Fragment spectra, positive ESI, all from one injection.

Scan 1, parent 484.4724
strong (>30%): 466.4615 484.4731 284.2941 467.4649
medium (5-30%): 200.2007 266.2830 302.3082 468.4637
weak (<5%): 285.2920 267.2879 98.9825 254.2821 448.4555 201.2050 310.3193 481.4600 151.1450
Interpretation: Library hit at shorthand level: Cer 30:0;O2 | C30H61NO3 | [M+H]+. Class: ceramide. It comes off at 9.0 min.
Annotated peaks: 484.4731 C30H62NO3+ (precursor); 466.4615 C30H60NO2+ loss of H2O; 284.2941 C18H38NO+; 266.2830 C18H36N+; 254.2821 C17H36N+; 200.2007 C12H26NO+

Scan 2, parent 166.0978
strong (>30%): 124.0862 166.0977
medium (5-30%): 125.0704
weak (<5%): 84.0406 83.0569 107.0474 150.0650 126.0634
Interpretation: Likely formula C8H11N3O ([M+H]+, ion C8H12N3O+). Likely class: Organonitrogen compounds. (p = 0.98). It comes off at 9.0 min.
Annotated peaks: 166.0977 C8H12N3O+ (precursor); 125.0704 C6H9N2O+ loss of C2H3N; 124.0862 C6H10N3+ loss of C2H2O
Possible structures for C8H11N3O [M+H]+ (probability): 0.05 N-(4,6-dimethylpyrimidin-2-yl)acetamide, CC(=O)Nc1nc(C)cc(C)n1; 0.05 N-(2,5-dimethylpyrimidin-4-yl)acetamide, CC(=O)Nc1nc(C)ncc1C (in silico); 0.90 other

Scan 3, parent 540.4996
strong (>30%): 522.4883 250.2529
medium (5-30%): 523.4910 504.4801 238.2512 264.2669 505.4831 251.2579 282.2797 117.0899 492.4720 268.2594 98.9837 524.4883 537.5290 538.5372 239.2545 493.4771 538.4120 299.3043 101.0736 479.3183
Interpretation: Composition C33H66NO4+; not identified further. (p = 1.00). It comes off at 9.3 min.
Annotated peaks: 522.4883 C33H64NO3+ loss of H2O; 282.2797 C18H36NO+; 264.2669 C18H34N+; 250.2529 C17H32N+; 238.2512 C16H32N+; 117.0899 C6H13O2+

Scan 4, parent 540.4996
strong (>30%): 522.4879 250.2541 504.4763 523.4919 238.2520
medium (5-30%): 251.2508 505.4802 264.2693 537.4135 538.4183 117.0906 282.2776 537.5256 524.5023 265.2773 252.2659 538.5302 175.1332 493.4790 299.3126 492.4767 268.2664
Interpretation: Composition C33H66NO4+; not identified further. (p = 0.99). It comes off at 9.3 min.
Annotated peaks: 522.4879 C33H64NO3+ loss of H2O; 504.4763 C33H62NO2+ loss of 2 H2O; 492.4767 C32H62NO2+ loss of CH4O2; 282.2776 C18H36NO+; 264.2693 C18H34N+; 238.2520 C16H32N+; 175.1332 C9H19O3+; 117.0906 C6H13O2+

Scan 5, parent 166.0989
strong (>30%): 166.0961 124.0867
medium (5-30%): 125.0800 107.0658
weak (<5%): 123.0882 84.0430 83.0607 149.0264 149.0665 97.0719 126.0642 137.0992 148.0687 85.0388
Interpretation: Not annotated. It comes off at 9.3 min.

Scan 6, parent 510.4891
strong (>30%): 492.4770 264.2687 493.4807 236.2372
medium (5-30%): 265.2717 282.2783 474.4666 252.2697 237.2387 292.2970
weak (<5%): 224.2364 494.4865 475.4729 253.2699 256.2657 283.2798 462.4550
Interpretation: Level 3: Cer 32:1;O2 | C32H63NO3 | [M+H]+. It comes off at 9.4 min.
Annotated peaks: 492.4770 C32H62NO2+ loss of H2O; 474.4666 C32H60NO+ loss of 2 H2O; 282.2783 C18H36NO+; 264.2687 C18H34N+; 236.2372 C16H30N+

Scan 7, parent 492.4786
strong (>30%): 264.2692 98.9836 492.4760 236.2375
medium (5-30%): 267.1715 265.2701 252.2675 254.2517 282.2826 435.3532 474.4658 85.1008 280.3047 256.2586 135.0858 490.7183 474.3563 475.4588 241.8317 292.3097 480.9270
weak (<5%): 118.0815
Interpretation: Composition C32H62NO2+; not identified further. Likely class: Sphingolipids. (p = 0.98). It comes off at 9.4 min.
Annotated peaks: 492.4760 C32H62NO2+ (precursor); 474.4658 C32H60NO+ loss of H2O; 264.2692 C18H34N+; 252.2675 C17H34N+; 236.2375 C16H30N+; 85.1008 C6H13+

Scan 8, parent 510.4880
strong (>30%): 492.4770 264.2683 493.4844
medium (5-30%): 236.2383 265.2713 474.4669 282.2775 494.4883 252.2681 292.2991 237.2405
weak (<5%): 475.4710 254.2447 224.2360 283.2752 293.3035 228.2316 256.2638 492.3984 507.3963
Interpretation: [M+H]+ of Cer 32:1;O2, C32H63NO3 (rule-based lipid annotation). Only the total of carbons and double bonds is known. It comes off at 9.4 min.
Annotated peaks: 492.4770 C32H62NO2+ loss of H2O; 474.4669 C32H60NO+ loss of 2 H2O; 292.2991 C20H38N+; 282.2775 C18H36NO+; 264.2683 C18H34N+; 252.2681 C17H34N+; 224.2360 C15H30N+

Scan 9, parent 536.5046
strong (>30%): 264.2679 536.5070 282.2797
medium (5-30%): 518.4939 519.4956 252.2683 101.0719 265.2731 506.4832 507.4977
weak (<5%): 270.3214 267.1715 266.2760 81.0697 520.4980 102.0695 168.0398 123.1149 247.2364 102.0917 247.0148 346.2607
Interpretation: ceramide; Cer 18:1;O2/16:1; C34H65NO3; [M+H]+. It comes off at 9.6 min.
Annotated peaks: 536.5070 C34H66NO3+ (precursor); 518.4939 C34H64NO2+ loss of H2O; 282.2797 C18H36NO+; 264.2679 C18H34N+; 252.2683 C17H34N+

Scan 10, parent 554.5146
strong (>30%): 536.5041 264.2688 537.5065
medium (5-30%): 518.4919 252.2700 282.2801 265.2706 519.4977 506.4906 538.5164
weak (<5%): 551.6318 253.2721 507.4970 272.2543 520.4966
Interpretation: Tentative: Cer 34:1;O3 (C34H67NO4, [M+H]+). Class: ceramide. It comes off at 9.6 min.
Annotated peaks: 536.5041 C34H66NO3+ loss of H2O; 518.4919 C34H64NO2+ loss of 2 H2O; 506.4906 C33H64NO2+ loss of CH4O2

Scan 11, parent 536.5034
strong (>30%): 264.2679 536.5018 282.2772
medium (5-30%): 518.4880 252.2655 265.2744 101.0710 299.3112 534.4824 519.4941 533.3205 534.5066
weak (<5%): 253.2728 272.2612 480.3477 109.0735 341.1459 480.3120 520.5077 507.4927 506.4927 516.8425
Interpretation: [M+H]+ of Cer 18:1;O2/16:1, C34H65NO3 (rule-based lipid annotation). May be an in-source fragment of scan 10. It comes off at 9.6 min.
Annotated peaks: 536.5018 C34H66NO3+ (precursor); 282.2772 C18H36NO+; 264.2679 C18H34N+

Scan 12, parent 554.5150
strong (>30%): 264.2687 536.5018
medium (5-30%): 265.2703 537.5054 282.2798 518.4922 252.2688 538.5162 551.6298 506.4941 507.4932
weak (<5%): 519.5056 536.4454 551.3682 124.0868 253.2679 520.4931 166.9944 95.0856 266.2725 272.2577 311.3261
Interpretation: Likely formula C34H67NO4 ([M+H]+, ion C34H68NO4+). Likely class: Organooxygen compounds. (p = 0.97). It comes off at 9.6 min.
Annotated peaks: 536.5018 C34H66NO3+ loss of H2O; 518.4922 C34H64NO2+ loss of 2 H2O; 506.4941 C33H64NO2+ loss of CH4O2; 282.2798 C18H36NO+; 264.2687 C18H34N+; 252.2688 C17H34N+

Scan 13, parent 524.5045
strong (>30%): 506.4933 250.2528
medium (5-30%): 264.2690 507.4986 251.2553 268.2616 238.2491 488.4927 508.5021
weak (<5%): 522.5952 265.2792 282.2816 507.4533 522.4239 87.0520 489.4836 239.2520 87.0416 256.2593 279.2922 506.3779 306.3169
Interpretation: Likely formula C33H65NO3 ([M+H]+, ion C33H66NO3+). Likely class: Sphingolipids. (p = 0.96). It comes off at 9.6 min.
Annotated peaks: 506.4933 C33H64NO2+ loss of H2O; 268.2616 C17H34NO+; 264.2690 C18H34N+; 250.2528 C17H32N+

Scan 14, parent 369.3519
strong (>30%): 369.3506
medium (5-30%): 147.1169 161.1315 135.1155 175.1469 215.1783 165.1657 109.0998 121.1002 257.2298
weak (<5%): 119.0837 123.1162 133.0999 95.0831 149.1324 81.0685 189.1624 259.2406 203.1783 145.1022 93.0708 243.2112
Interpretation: Composition C27H45+; not identified further. Likely class: Steroids and steroid derivatives. (p = 1.00). It comes off at 9.7 min.
Annotated peaks: 369.3506 C27H45+ (precursor); 259.2406 C19H31+; 243.2112 C18H27+; 215.1783 C16H23+; 203.1783 C15H23+; 189.1624 C14H21+; 175.1469 C13H19+; 161.1315 C12H17+; 149.1324 C11H17+; 147.1169 C11H15+; 135.1155 C10H15+; 133.0999 C10H13+; 123.1162 C9H15+; 121.1002 C9H13+; 109.0998 C8H13+

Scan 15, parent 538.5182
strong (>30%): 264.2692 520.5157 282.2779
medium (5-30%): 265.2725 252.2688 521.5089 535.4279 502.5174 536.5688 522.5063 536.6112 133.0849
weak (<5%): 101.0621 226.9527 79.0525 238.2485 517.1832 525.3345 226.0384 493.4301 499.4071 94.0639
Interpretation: ceramide; Cer 18:1;O2/16:0; C34H67NO3; [M+H]+. It comes off at 9.9 min.
Annotated peaks: 282.2779 C18H36NO+; 264.2692 C18H34N+; 252.2688 C17H34N+

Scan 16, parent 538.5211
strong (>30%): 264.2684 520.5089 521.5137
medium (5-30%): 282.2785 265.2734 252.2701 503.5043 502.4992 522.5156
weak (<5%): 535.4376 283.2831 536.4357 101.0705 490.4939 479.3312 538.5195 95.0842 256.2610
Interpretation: [M+H]+ of Cer 18:1;O2/16:0, C34H67NO3 (rule-based lipid annotation). It comes off at 9.9 min.
Annotated peaks: 538.5195 C34H68NO3+ (precursor); 520.5089 C34H66NO2+ loss of H2O; 502.4992 C34H64NO+ loss of 2 H2O; 282.2785 C18H36NO+; 264.2684 C18H34N+

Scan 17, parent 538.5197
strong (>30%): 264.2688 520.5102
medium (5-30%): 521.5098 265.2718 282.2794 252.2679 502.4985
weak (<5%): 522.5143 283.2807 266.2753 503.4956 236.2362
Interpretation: Lipid: Cer 18:1;O2/16:0 (C34H67NO3, [M+H]+). It comes off at 9.9 min.
Annotated peaks: 520.5102 C34H66NO2+ loss of H2O; 502.4985 C34H64NO+ loss of 2 H2O; 282.2794 C18H36NO+; 264.2688 C18H34N+; 252.2679 C17H34N+

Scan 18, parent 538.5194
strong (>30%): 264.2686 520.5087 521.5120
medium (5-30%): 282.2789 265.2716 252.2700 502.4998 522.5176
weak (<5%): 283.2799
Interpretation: ceramide; Cer 18:1;O2/16:0; C34H67NO3; [M+H]+. It comes off at 9.9 min.
Annotated peaks: 520.5087 C34H66NO2+ loss of H2O; 502.4998 C34H64NO+ loss of 2 H2O; 282.2789 C18H36NO+; 264.2686 C18H34N+

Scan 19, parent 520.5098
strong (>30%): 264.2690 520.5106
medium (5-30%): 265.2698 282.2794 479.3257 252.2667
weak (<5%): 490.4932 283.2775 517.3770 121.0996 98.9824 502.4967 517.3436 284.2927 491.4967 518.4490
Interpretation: Composition C34H66NO2+; not identified further. Likely class: Sphingolipids. (p = 1.00). It comes off at 9.9 min.
Annotated peaks: 520.5106 C34H66NO2+ (precursor); 282.2794 C18H36NO+; 264.2690 C18H34N+; 252.2667 C17H34N+

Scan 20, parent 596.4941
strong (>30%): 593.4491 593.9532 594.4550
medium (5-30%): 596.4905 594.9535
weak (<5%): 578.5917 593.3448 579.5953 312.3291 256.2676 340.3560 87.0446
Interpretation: No confident match or formula. It comes off at 10.2 min.

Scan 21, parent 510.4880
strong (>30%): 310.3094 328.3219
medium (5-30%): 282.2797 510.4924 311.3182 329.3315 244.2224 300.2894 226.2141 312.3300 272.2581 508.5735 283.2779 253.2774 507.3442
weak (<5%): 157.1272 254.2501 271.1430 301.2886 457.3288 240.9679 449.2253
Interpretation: Composition C32H64NO3+; not identified further. (p = 0.96). It comes off at 10.3 min.
Annotated peaks: 510.4924 C32H64NO3+ (precursor); 328.3219 C20H42NO2+; 310.3094 C20H40NO+; 300.2894 C18H38NO2+; 282.2797 C18H36NO+; 272.2581 C16H34NO2+

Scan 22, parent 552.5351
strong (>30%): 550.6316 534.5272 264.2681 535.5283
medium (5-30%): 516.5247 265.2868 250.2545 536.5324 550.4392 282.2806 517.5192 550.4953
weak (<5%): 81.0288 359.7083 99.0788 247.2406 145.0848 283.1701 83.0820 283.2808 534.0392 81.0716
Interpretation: Lipid: Cer 18:1;O2/17:0 (C35H69NO3, [M+H]+). It comes off at 10.3 min.
Annotated peaks: 265.2868 C19H37+; 264.2681 C18H34N+

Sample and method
Species: Homo sapiens
Acquired on: maXis impact HD
Run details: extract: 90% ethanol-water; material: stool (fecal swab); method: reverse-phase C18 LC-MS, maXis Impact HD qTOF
Title: American Gut Phase 1 - Metabolomics
